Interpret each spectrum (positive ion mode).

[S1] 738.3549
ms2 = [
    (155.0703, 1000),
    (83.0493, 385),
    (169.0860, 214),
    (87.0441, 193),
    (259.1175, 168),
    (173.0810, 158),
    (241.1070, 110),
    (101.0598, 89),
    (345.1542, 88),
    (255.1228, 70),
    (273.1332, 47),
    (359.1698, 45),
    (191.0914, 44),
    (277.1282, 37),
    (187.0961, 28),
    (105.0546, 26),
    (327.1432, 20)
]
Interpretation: C33H56NO17+; most likely C33H52O17 as [M+NH4]+. No structure assigned. RT = 577 s.
Peak assignments: 359.1698 = C17H27O8+; 345.1542 = C16H25O8+; 273.1332 = C13H21O6+; 259.1175 = C12H19O6+; 255.1228 = C13H19O5+; 241.1070 = C12H17O5+; 191.0914 = C8H15O5+; 173.0810 = C8H13O4+; 169.0860 = C9H13O3+; 155.0703 = C8H11O3+; 101.0598 = C5H9O2+; 87.0441 = C4H7O2+; 83.0493 = C5H7O+

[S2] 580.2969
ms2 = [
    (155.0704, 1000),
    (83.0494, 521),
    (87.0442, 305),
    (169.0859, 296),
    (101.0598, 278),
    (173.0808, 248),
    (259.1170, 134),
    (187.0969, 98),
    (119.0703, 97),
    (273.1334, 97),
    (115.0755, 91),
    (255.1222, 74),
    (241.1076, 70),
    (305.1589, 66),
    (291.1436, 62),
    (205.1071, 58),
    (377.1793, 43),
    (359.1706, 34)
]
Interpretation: C26H46NO13+; most likely C26H42O13 as [M+NH4]+. No structure assigned. RT = 579 s.
Peak assignments: 305.1589 = C14H25O7+; 291.1436 = C13H23O7+; 273.1334 = C13H21O6+; 259.1170 = C12H19O6+; 255.1222 = C13H19O5+; 241.1076 = C12H17O5+; 205.1071 = C9H17O5+; 187.0969 = C9H15O4+; 173.0808 = C8H13O4+; 169.0859 = C9H13O3+; 155.0704 = C8H11O3+; 119.0703 = C5H11O3+; 115.0755 = C6H11O2+; 101.0598 = C5H9O2+; 87.0442 = C4H7O2+; 83.0494 = C5H7O+

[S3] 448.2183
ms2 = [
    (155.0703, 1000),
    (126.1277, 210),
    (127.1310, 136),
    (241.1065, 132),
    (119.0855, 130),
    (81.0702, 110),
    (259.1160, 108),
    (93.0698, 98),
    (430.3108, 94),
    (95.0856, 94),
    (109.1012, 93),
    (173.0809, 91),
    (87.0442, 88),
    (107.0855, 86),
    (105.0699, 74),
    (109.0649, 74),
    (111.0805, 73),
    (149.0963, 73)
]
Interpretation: Composition C20H34NO10+; not identified further. RT = 580 s.
Peak assignments: 241.1065 = C12H17O5+; 173.0809 = C8H13O4+; 155.0703 = C8H11O3+; 149.0963 = C10H13O+; 119.0855 = C9H11+; 111.0805 = C7H11O+; 109.1012 = C8H13+; 109.0649 = C7H9O+; 107.0855 = C8H11+; 105.0699 = C8H9+; 95.0856 = C7H11+; 93.0698 = C7H9+; 87.0442 = C4H7O2+; 81.0702 = C6H9+

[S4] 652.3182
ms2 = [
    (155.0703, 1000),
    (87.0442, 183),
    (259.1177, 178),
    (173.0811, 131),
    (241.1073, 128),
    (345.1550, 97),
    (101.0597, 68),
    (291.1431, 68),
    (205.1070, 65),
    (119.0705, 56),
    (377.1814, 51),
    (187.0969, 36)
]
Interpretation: C29H50NO15+; most likely C29H46O15 as [M+NH4]+. No structure assigned. RT = 582 s.
Chance of each structure for C29H46O15 [M+NH4]+: COC(=O)CC(C)OC(=O)CC(C)OC(=O)CC(C)OC(=O)CC(C)OC(=O)CC(C)OC(=O)CC(C)OC(=O)CC(C)O (in silico): 15%; other: 85%
Peak assignments: 377.1814 = C17H29O9+; 345.1550 = C16H25O8+; 291.1431 = C13H23O7+; 259.1177 = C12H19O6+; 241.1073 = C12H17O5+; 205.1070 = C9H17O5+; 173.0811 = C8H13O4+; 155.0703 = C8H11O3+; 119.0705 = C5H11O3+; 101.0597 = C5H9O2+; 87.0442 = C4H7O2+

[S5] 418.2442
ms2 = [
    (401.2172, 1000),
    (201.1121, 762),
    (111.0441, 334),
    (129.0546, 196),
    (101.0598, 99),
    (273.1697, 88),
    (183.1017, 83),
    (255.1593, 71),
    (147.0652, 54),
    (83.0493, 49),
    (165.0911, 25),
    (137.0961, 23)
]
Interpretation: Composition C20H36NO8+; not identified further. RT = 585 s.
Peak assignments: 401.2172 = C20H33O8+; 273.1697 = C14H25O5+; 255.1593 = C14H23O4+; 201.1121 = C10H17O4+; 183.1017 = C10H15O3+; 147.0652 = C6H11O4+; 129.0546 = C6H9O3+; 111.0441 = C6H7O2+; 101.0598 = C5H9O2+; 83.0493 = C5H7O+

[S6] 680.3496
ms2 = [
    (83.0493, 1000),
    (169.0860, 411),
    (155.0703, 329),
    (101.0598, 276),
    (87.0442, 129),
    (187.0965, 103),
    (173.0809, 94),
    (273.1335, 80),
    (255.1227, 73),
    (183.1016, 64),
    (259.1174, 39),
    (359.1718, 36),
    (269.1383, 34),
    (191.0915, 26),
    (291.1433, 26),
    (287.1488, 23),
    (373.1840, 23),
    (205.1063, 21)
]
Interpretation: C31H54NO15+; most likely C31H50O15 as [M+NH4]+. No structure assigned. RT = 587 s.
Peak assignments: 273.1335 = C13H21O6+; 255.1227 = C13H19O5+; 187.0965 = C9H15O4+; 183.1016 = C10H15O3+; 173.0809 = C8H13O4+; 169.0860 = C9H13O3+; 155.0703 = C8H11O3+; 101.0598 = C5H9O2+; 87.0442 = C4H7O2+; 83.0493 = C5H7O+

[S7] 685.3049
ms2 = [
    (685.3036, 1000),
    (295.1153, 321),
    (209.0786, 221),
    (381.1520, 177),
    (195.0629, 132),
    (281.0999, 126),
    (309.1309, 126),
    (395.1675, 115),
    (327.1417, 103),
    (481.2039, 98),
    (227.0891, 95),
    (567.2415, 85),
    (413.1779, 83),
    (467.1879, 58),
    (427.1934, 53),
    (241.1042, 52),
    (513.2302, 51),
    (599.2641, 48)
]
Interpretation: C31H50NaO15+; most likely C31H50O15 as [M+Na]+. No structure assigned. RT = 588 s.
Peak assignments: 685.3036 = C31H50NaO15+ (precursor); 567.2415 = C26H40NaO12+; 513.2302 = C23H38NaO11+; 481.2039 = C22H34NaO10+; 467.1879 = C21H32NaO10+; 427.1934 = C19H32NaO9+; 413.1779 = C18H30NaO9+; 395.1675 = C18H28NaO8+; 381.1520 = C17H26NaO8+; 327.1417 = C14H24NaO7+; 309.1309 = C14H22NaO6+; 295.1153 = C13H20NaO6+; 281.0999 = C12H18NaO6+; 241.1042 = C10H18NaO5+; 227.0891 = C9H16NaO5+; 209.0786 = C9H14NaO4+; 195.0629 = C8H12NaO4+

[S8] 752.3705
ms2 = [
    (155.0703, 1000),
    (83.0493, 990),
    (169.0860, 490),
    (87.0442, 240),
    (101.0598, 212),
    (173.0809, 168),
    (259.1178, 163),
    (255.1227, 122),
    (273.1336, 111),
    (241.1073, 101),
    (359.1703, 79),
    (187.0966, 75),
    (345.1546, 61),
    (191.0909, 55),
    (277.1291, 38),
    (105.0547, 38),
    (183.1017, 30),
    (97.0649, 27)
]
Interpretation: C34H58NO17+; most likely C34H54O17 as [M+NH4]+. No structure assigned. RT = 588 s.
Chance of each structure for C34H54O17 [M+NH4]+: CCOC(=O)CC(C)OC(=O)CC(C)OC(=O)CC(C)OC(=O)CC(C)OC(=O)CC(C)OC(=O)CC(C)OC(=O)CC(C)OC(=O)CC(C)O (in silico): 10%; other: 90%
Peak assignments: 359.1703 = C17H27O8+; 345.1546 = C16H25O8+; 273.1336 = C13H21O6+; 259.1178 = C12H19O6+; 255.1227 = C13H19O5+; 241.1073 = C12H17O5+; 191.0909 = C8H15O5+; 187.0966 = C9H15O4+; 173.0809 = C8H13O4+; 169.0860 = C9H13O3+; 155.0703 = C8H11O3+; 101.0598 = C5H9O2+; 87.0442 = C4H7O2+; 83.0493 = C5H7O+

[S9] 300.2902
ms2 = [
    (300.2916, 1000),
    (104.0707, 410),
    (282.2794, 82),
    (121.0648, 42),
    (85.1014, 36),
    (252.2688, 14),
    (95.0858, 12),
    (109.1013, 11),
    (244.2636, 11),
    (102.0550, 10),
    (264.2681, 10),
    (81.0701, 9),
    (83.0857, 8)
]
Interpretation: C18H38NO2+; most likely C18H37NO2 as [M+H]+. No structure assigned. RT = 594 s.
Peak assignments: 300.2916 = C18H38NO2+ (precursor); 282.2794 = C18H36NO+; 104.0707 = C4H10NO2+; 85.1014 = C6H13+

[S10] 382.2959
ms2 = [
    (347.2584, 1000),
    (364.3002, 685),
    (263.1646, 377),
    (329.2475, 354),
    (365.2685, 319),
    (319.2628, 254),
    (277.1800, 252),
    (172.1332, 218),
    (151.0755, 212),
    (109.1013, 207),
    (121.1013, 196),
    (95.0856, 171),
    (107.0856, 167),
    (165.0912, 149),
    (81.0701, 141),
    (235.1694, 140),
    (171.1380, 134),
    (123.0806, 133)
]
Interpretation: Composition C22H40NO4+; not identified further. RT = 594 s.
Peak assignments: 365.2685 = C22H37O4+; 347.2584 = C22H35O3+; 329.2475 = C22H33O2+; 319.2628 = C21H35O2+; 235.1694 = C15H23O2+; 172.1332 = C9H18NO2+; 171.1380 = C10H19O2+; 165.0912 = C10H13O2+; 151.0755 = C9H11O2+; 123.0806 = C8H11O+; 121.1013 = C9H13+; 109.1013 = C8H13+; 107.0856 = C8H11+; 95.0856 = C7H11+; 81.0701 = C6H9+

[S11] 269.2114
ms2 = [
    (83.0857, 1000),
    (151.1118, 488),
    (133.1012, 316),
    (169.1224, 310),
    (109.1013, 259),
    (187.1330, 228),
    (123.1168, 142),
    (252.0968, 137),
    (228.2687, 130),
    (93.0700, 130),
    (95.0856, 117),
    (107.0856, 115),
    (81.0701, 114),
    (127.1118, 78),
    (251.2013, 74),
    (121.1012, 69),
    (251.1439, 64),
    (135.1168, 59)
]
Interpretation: Composition C16H29O3+; not identified further. RT = 597 s.
Peak assignments: 251.2013 = C16H27O2+; 187.1330 = C10H19O3+; 169.1224 = C10H17O2+; 151.1118 = C10H15O+; 135.1168 = C10H15+; 133.1012 = C10H13+; 127.1118 = C8H15O+; 123.1168 = C9H15+; 121.1012 = C9H13+; 109.1013 = C8H13+; 107.0856 = C8H11+; 95.0856 = C7H11+; 93.0700 = C7H9+; 83.0857 = C6H11+; 81.0701 = C6H9+

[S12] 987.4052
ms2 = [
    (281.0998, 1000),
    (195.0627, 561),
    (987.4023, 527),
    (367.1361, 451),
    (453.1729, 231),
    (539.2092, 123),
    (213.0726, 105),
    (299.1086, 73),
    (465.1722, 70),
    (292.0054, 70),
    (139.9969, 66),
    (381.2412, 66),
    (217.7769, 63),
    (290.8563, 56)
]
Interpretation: C44H68NaO23+; most likely C44H68O23 as [M+Na]+. No structure assigned. RT = 599 s.
Chance of each structure for C44H68O23 [M+Na]+: CC(O)CC(=O)OC(C)CC(=O)OC(C)CC(=O)OC(C)CC(=O)OC(C)CC(=O)OC(C)CC(=O)OC(C)CC(=O)OC(C)CC(=O)OC(C)CC(=O)OC(C)CC(=O)OC(C)CC(=O)O (in silico): 22%; other: 78%
Peak assignments: 987.4023 = C44H68NaO23+ (precursor); 465.1722 = C21H30NaO10+; 453.1729 = C20H30NaO10+; 381.2412 = C23H34NaO3+; 367.1361 = C16H24NaO8+; 281.0998 = C12H18NaO6+; 213.0726 = C8H14NaO5+; 195.0627 = C8H12NaO4+

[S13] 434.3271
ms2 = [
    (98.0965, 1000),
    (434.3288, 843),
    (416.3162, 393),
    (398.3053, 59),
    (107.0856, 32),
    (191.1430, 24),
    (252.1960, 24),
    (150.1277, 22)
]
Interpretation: Composition C26H44NO4+; not identified further. Likely class: Steroids and steroid derivatives. RT = 600 s.
Peak assignments: 434.3288 = C26H44NO4+ (precursor); 416.3162 = C26H42NO3+; 398.3053 = C26H40NO2+; 98.0965 = C6H12N+

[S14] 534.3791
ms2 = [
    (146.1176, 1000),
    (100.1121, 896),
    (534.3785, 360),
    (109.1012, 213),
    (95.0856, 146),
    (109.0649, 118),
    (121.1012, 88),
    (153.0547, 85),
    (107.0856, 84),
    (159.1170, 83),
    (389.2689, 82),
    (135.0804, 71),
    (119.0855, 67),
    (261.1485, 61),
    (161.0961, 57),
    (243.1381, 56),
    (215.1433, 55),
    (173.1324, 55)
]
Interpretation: Composition C31H52NO6+; not identified further. RT = 605 s.
Peak assignments: 534.3785 = C31H52NO6+ (precursor); 389.2689 = C24H37O4+; 261.1485 = C16H21O3+; 243.1381 = C16H19O2+; 215.1433 = C15H19O+; 173.1324 = C13H17+; 161.0961 = C11H13O+; 159.1170 = C12H15+; 153.0547 = C8H9O3+; 146.1176 = C7H16NO2+; 135.0804 = C9H11O+; 121.1012 = C9H13+; 119.0855 = C9H11+; 109.1012 = C8H13+; 109.0649 = C7H9O+; 107.0856 = C8H11+; 100.1121 = C6H14N+; 95.0856 = C7H11+

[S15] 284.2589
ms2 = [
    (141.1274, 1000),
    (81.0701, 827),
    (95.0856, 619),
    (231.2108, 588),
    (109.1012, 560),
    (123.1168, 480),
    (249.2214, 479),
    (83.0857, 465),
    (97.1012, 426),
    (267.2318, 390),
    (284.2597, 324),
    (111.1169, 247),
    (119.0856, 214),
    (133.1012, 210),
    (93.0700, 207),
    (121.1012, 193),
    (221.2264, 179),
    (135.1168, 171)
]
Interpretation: Composition C17H34NO2+; not identified further. RT = 617 s.
Peak assignments: 284.2597 = C17H34NO2+ (precursor); 267.2318 = C17H31O2+; 249.2214 = C17H29O+; 231.2108 = C17H27+; 221.2264 = C16H29+; 141.1274 = C9H17O+; 135.1168 = C10H15+; 133.1012 = C10H13+; 123.1168 = C9H15+; 121.1012 = C9H13+; 119.0856 = C9H11+; 111.1169 = C8H15+; 109.1012 = C8H13+; 97.1012 = C7H13+; 95.0856 = C7H11+; 93.0700 = C7H9+; 83.0857 = C6H11+; 81.0701 = C6H9+

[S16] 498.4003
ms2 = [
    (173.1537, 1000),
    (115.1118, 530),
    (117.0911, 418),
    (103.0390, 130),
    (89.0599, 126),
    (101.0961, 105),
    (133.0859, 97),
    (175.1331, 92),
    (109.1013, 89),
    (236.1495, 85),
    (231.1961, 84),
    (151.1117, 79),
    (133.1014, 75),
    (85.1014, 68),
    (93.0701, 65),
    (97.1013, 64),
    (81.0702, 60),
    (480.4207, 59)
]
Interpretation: C25H56NO8+; most likely C25H52O8 as [M+NH4]+. No structure assigned. RT = 621 s.
Chance of each structure for C25H52O8 [M+NH4]+: CCCCOCC(C)OCC(C)OCC(C)OCC(C)OCC(C)OCC(C)OCC(C)O: 30%; CC(C)COC(C)COC(C)COC(C)COC(C)COC(C)COC(C)COC(C)CO: 5%; CCCCOC(C)COC(C)COC(C)COC(C)COC(C)COC(C)COC(C)CO: 4%; other: 61%
Peak assignments: 236.1495 = C10H22NO5+; 231.1961 = C13H27O3+; 175.1331 = C9H19O3+; 173.1537 = C10H21O2+; 151.1117 = C10H15O+; 133.1014 = C10H13+; 133.0859 = C6H13O3+; 117.0911 = C6H13O2+; 115.1118 = C7H15O+; 109.1013 = C8H13+; 103.0390 = C4H7O3+; 101.0961 = C6H13O+; 97.1013 = C7H13+; 93.0701 = C7H9+; 89.0599 = C4H9O2+; 85.1014 = C6H13+; 81.0702 = C6H9+

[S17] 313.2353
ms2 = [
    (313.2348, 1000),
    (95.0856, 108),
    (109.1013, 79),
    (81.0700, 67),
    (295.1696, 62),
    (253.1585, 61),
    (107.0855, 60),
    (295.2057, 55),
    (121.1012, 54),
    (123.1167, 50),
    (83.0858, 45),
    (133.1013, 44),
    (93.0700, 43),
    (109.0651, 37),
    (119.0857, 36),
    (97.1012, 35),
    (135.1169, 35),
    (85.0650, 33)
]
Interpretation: C16H34NaO4+; most likely C16H34O4 as [M+Na]+. No structure assigned. Another ion of the same compound would help confirm this. RT = 624 s.
Peak assignments: 313.2348 = C16H34NaO4+ (precursor); 135.1169 = C10H15+; 133.1013 = C10H13+; 123.1167 = C9H15+; 121.1012 = C9H13+; 119.0857 = C9H11+; 109.1013 = C8H13+; 109.0651 = C7H9O+; 107.0855 = C8H11+; 97.1012 = C7H13+; 95.0856 = C7H11+; 93.0700 = C7H9+; 85.0650 = C5H9O+; 83.0858 = C6H11+; 81.0700 = C6H9+

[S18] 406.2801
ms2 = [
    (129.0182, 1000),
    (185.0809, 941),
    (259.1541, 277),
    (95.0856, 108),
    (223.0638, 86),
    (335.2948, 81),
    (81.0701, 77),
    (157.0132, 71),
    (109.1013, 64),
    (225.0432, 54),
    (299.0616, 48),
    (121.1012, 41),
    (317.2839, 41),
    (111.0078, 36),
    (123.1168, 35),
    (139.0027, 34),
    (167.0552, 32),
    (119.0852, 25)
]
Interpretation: C20H40NO7+; most likely C20H36O7 as [M+NH4]+. No structure assigned. Likely class: Carboxylic acids and derivatives. RT = 633 s.
Chance of each structure for C20H36O7 [M+NH4]+: CCCCCCOC(=O)C(O)(CC(=O)OCCCC)CC(=O)OCCCC: 28%; CCCCCCOC(=O)CC(O)(CC(=O)OCCCC)C(=O)OCCCC (in silico): 15%; tributyl 2-ethoxypropane-1,2,3-tricarboxylate, CCCCOC(=O)CC(CC(=O)OCCCC)(OCC)C(=O)OCCCC: 4%; other: 53%
Peak assignments: 259.1541 = C13H23O5+; 185.0809 = C9H13O4+; 157.0132 = C6H5O5+; 129.0182 = C5H5O4+; 121.1012 = C9H13+; 109.1013 = C8H13+; 95.0856 = C7H11+; 81.0701 = C6H9+

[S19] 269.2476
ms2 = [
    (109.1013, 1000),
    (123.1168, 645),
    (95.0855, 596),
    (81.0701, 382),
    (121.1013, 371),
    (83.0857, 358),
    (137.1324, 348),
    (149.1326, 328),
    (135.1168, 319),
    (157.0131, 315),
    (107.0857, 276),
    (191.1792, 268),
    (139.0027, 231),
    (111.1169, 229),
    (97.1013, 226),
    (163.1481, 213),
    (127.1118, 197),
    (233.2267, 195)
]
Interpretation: C17H33O2+; most likely C17H32O2 as [M+H]+. No structure assigned. RT = 633 s.
Peak assignments: 233.2267 = C17H29+; 191.1792 = C14H23+; 137.1324 = C10H17+; 135.1168 = C10H15+; 127.1118 = C8H15O+; 123.1168 = C9H15+; 121.1013 = C9H13+; 111.1169 = C8H15+; 109.1013 = C8H13+; 107.0857 = C8H11+; 97.1013 = C7H13+; 95.0855 = C7H11+; 83.0857 = C6H11+; 81.0701 = C6H9+

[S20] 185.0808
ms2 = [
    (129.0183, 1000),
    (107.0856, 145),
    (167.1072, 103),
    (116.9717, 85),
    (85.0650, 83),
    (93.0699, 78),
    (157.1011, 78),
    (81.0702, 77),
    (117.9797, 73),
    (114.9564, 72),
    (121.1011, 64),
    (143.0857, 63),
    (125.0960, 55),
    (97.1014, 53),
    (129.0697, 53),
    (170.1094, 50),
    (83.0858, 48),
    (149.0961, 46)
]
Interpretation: Composition C9H13O4+; not identified further. May be an in-source fragment. RT = 634 s.
Peak assignments: 129.0183 = C5H5O4+; 107.0856 = C8H11+; 97.1014 = C7H13+; 93.0699 = C7H9+; 85.0650 = C5H9O+; 83.0858 = C6H11+; 81.0702 = C6H9+

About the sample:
Source given for the study: environmental samples
Acquired on: Q Exactive
Preparation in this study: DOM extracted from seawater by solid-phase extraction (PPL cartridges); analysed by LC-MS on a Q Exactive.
Sample metadata: method: Q Exactive LC-MS; extract: solid-phase extraction (PPL); setting: coral reef; material: coral reef seawater dissolved organic matter
Dataset: DOM - Curacao Coral Reef
